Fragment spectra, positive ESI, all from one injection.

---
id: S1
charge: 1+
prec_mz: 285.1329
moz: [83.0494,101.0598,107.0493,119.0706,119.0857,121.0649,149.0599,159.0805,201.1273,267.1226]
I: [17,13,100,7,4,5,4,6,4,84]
Composition C14H21O6+; not identified further. Likely class: Fatty Acyls. Observed at 562 s.

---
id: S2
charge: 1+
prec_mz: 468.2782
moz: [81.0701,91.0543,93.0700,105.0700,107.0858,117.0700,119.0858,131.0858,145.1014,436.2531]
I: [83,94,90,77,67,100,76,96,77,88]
Composition C25H42NO5S+; not identified further. Observed at 564 s.

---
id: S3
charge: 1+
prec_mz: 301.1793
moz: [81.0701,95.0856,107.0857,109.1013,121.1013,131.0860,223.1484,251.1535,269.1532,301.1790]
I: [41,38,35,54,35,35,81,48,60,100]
Composition C19H25O3+; not identified further. Observed at 573 s.

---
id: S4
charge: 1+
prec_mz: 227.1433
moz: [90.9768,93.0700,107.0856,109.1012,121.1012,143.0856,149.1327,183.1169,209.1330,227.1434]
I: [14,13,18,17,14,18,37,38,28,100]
Peaks explained: 209.1330 C16H17+, 183.1169 C14H15+, 143.0856 C11H11+, 121.1012 C9H13+, 109.1012 C8H13+, 107.0856 C8H11+. Composition C16H19O+; not identified further. Observed at 573 s.

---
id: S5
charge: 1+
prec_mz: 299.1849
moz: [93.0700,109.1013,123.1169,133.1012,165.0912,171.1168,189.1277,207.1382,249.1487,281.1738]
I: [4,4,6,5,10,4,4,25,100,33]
Composition C16H27O5+; not identified further. Observed at 574 s.

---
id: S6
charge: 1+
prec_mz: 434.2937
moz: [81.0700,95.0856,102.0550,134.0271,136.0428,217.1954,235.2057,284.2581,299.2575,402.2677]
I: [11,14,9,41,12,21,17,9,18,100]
Likely formula C22H43NO5S ([M+H]+, ion C22H44NO5S+). Observed at 584 s.

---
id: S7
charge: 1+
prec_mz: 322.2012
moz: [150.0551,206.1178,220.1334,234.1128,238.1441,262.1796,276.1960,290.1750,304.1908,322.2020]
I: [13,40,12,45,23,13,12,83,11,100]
Assigned ions: 290.1750 C17H24NO3+, 234.1128 C13H16NO3+. Formula only (level 4): C18H27NO4, [M+H]+. Observed at 587 s.

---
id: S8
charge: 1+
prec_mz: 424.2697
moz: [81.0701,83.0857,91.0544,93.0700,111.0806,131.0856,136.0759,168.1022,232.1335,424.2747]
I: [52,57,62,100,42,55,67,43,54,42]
Assigned ions: 136.0759 C8H10NO+, 93.0700 C7H9+. Composition C23H38NO6+; not identified further. Observed at 588 s.

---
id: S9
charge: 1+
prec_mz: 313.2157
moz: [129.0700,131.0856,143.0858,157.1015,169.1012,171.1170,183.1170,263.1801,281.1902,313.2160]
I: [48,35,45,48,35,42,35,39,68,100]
Composition C21H29O2+; not identified further. Observed at 591 s.

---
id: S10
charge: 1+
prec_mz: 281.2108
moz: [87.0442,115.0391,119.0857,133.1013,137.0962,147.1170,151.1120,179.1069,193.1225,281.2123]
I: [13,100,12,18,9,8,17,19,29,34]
Composition C17H29O3+; not identified further. Observed at 592 s.

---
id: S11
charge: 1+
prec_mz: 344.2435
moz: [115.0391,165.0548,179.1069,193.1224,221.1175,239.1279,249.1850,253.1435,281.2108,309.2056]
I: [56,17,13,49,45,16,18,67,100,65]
Likely formula C18H30O5 ([M+NH4]+, ion C18H34NO5+). Observed at 593 s.

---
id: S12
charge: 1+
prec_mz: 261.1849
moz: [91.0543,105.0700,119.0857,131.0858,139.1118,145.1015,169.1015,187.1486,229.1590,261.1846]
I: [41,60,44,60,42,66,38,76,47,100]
Fragment formulas: 187.1486 C14H19+, 145.1015 C11H13+, 131.0858 C10H11+. Composition C17H25O2+; not identified further. Observed at 599 s.

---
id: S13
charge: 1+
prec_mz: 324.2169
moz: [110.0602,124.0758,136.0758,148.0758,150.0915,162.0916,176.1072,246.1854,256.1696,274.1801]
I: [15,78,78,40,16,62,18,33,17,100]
Composition C18H30NO4+; not identified further. Observed at 599 s.

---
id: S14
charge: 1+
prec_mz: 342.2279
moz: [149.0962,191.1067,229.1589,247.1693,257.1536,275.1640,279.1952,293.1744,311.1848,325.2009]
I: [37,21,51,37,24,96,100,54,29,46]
Likely formula C18H28O5 ([M+NH4]+, ion C18H32NO5+). Observed at 600 s.

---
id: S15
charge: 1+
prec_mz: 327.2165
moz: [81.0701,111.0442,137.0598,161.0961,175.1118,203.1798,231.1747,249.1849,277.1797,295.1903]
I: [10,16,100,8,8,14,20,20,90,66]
Fragments: 277.1797 C17H25O3+, 137.0598 C8H9O2+. Composition C18H31O5+; not identified further. Observed at 602 s.

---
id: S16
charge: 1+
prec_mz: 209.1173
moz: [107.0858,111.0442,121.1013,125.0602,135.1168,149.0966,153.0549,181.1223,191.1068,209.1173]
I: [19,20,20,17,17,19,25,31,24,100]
Assigned ions: 191.1068 C12H15O2+, 181.1223 C11H17O2+, 153.0549 C8H9O3+, 121.1013 C9H13+, 111.0442 C6H7O2+, 107.0858 C8H11+. Composition C12H17O3+; not identified further. Observed at 607 s.

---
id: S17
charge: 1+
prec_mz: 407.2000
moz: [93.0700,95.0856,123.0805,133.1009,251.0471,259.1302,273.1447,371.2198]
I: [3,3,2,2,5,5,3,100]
Not annotated. Observed at 612 s.

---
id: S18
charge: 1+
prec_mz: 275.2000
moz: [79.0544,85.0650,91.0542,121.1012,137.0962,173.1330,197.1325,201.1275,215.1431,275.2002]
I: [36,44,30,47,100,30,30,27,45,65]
Main product ions: 215.1431 C15H19O+, 173.1330 C13H17+, 137.0962 C9H13O+, 121.1012 C9H13+, 85.0650 C5H9O+, 79.0544 C6H7+. Composition C18H27O2+; not identified further. Observed at 613 s.
Candidates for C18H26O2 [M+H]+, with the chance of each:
  CC(=O)CCC=C(C)C=CC1C(C)=CC(=O)CC1(C)C 6%
  CC(=O)C=CC=C(C)C=CC1=C(C)C(O)CCC1(C)C 4%
  CC(=O)C=CC=C(C)C=CC12OC1(C)CCCC2(C)C 4%
  other 86%

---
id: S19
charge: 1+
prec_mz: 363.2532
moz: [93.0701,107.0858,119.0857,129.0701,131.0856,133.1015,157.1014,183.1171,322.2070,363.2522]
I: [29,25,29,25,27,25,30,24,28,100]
Assigned ions: 157.1014 C12H13+, 131.0856 C10H11+, 119.0857 C9H11+, 93.0701 C7H9+. Composition C22H35O4+; not identified further. Observed at 613 s.

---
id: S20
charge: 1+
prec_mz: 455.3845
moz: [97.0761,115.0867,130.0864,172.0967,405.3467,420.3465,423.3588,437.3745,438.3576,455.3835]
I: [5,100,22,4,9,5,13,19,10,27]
Likely formula C26H50N2O4 ([M+H]+, ion C26H51N2O4+). Likely class: Carboxylic acids and derivatives. Observed at 619 s.

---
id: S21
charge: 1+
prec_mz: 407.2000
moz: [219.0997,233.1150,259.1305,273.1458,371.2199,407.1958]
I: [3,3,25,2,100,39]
Unknown. Observed at 621 s.

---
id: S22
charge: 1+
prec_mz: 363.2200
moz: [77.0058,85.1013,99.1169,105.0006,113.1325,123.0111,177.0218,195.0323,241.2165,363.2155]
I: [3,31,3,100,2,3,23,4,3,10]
Likely formula C18H34O5S ([M+H]+, ion C18H35O5S+). Observed at 627 s.
Candidates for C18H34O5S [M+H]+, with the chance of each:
  CCCCCCCCCCCCOC(=O)CCS(=O)CCC(=O)O (in silico) 12%
  other 88%

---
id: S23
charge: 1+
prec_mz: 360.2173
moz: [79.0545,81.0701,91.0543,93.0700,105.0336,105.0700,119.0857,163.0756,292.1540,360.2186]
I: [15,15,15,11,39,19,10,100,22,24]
Composition C21H30NO4+; not identified further. Observed at 628 s.

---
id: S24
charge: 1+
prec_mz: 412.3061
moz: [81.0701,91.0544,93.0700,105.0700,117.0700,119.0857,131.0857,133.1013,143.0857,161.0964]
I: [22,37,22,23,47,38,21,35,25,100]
Composition C23H42NO5+; not identified further. Observed at 629 s.

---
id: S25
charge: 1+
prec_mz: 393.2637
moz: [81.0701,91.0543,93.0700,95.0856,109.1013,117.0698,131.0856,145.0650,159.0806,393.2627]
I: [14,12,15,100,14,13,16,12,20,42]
Composition C23H37O5+; not identified further. Observed at 633 s.

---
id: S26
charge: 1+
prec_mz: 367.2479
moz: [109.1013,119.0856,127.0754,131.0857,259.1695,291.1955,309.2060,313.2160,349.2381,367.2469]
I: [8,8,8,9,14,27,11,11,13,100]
Composition C21H35O5+; not identified further. Observed at 637 s.

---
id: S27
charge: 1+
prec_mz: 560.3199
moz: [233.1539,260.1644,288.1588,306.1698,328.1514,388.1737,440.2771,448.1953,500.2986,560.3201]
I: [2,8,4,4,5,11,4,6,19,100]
Likely formula C29H47NO8 ([M+Na]+, ion C29H47NNaO8+). Observed at 638 s.

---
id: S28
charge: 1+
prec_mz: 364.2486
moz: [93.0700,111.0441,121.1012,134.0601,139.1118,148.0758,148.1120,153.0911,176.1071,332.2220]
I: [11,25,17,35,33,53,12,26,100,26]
Assigned ions: 176.1071 C11H14NO+, 148.0758 C9H10NO+, 139.1118 C9H15O+, 134.0601 C8H8NO+. Composition C21H34NO4+; not identified further. Observed at 639 s.

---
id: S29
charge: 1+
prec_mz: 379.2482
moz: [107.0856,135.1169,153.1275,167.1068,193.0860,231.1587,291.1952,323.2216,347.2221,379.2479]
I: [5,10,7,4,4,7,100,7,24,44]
Main product ions: 347.2221 C21H31O4+, 323.2216 C19H31O4+, 291.1952 C18H27O3+, 231.1587 C12H23O4+, 153.1275 C10H17O+, 135.1169 C10H15+. Composition C22H35O5+; not identified further. Observed at 646 s.

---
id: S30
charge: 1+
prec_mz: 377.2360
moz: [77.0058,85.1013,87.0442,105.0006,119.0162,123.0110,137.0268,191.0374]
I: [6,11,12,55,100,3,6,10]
Fragments: 191.0374 C7H11O4S+, 119.0162 C4H7O2S+, 105.0006 C3H5O2S+, 87.0442 C4H7O2+, 85.1013 C6H13+, 77.0058 C2H5OS+. Likely formula C19H36O5S ([M+H]+, ion C19H37O5S+). Observed at 648 s.

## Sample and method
Source: Pseudo-nitzschia delicatissima
Acquired on: Q-Exactive
Preparation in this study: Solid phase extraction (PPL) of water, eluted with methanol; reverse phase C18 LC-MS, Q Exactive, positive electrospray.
Extract: filtered (DOM)
Material: culture dissolved organic matter
Dataset: Pseudonitzschia Metabolomes
